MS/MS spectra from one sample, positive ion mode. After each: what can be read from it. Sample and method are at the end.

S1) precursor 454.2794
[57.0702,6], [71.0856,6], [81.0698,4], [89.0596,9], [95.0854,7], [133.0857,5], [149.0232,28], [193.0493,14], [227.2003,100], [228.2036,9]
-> Likely formula C24H36O7 ([M+NH4]+, ion C24H40NO7+). Observed at 7.7 min.
Peaks:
57.0702: C4H9+
71.0856: C5H11+
81.0698: C6H9+
95.0854: C7H11+
149.0232: C8H5O3+
193.0493: C10H9O4+
227.2003: C14H27O2+

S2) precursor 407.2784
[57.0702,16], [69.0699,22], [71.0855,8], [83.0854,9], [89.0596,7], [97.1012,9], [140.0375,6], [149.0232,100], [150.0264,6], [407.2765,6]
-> Likely formula C24H38O5 ([M+H]+, ion C24H39O5+). Class: Benzene and substituted derivatives. Observed at 7.8 min.
Peaks:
57.0702: C4H9+
69.0699: C5H9+
71.0855: C5H11+
83.0854: C6H11+
97.1012: C7H13+
149.0232: C8H5O3+
407.2765: precursor

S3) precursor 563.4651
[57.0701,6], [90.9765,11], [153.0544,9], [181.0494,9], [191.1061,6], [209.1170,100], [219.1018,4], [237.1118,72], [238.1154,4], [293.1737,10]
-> Composition C35H63O5+; not identified further. Observed at 10.9 min.
Peaks:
57.0701: C4H9+
153.0544: C8H9O3+
181.0494: C9H9O4+
191.1061: C12H15O2+
209.1170: C12H17O3+
237.1118: C13H17O4+
293.1737: C17H25O4+

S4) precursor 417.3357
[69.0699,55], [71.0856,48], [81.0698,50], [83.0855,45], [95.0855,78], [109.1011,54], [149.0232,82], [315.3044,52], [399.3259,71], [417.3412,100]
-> Level 3: related to the [M+H-H2O]+ ion of 22R-hydroxycholesterol (LMST01010086), CC(C)CCC(O)C(C)C1CCC2C3CC=C4CC(O)CCC4(C)C3CCC12C, with +O2 (+31.9898 Da). Ion formula C27H45O3+. Treat the relationship as a lead only. Observed at 8.2 min.
Peaks:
69.0699: C5H9+
71.0856: C5H11+
81.0698: C6H9+
83.0855: C6H11+
95.0855: C7H11+
109.1011: C8H13+
399.3259: C27H43O2+

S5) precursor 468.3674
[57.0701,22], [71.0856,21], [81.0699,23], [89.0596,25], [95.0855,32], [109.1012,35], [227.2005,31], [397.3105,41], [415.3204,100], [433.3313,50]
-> Likely formula C27H46O5 ([M+NH4]+, ion C27H50NO5+). Observed at 7.7 min.
Peaks:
57.0701: C4H9+
71.0856: C5H11+
81.0699: C6H9+
95.0855: C7H11+
109.1012: C8H13+
227.2005: C14H27O2+
397.3105: C27H41O2+
415.3204: C27H43O3+
433.3313: C27H45O4+

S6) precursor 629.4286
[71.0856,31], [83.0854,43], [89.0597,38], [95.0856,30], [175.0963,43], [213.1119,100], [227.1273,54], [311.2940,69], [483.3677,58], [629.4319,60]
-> Formula C33H61N2O7P ([M+H]+), rings plus double bonds: 5. No structure assigned. Observed at 8.6 min.
Peaks:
71.0856: C5H11+
83.0854: C6H11+
95.0856: C7H11+
175.0963: C8H15O4+
213.1119: C11H17O4+
227.1273: C12H19O4+
311.2940: C20H39O2+
629.4319: precursor

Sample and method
Source given for the study: built environment
Acquired on: Q Exactive
Preparation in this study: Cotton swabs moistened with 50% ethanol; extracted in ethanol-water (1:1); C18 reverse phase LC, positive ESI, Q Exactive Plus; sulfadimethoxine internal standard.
Sample: method: C18 positive ESI Q Exactive Plus; setting: research building; extract: 50% ethanol; surface location: stair_handrail; material: wood surface swab
Dataset: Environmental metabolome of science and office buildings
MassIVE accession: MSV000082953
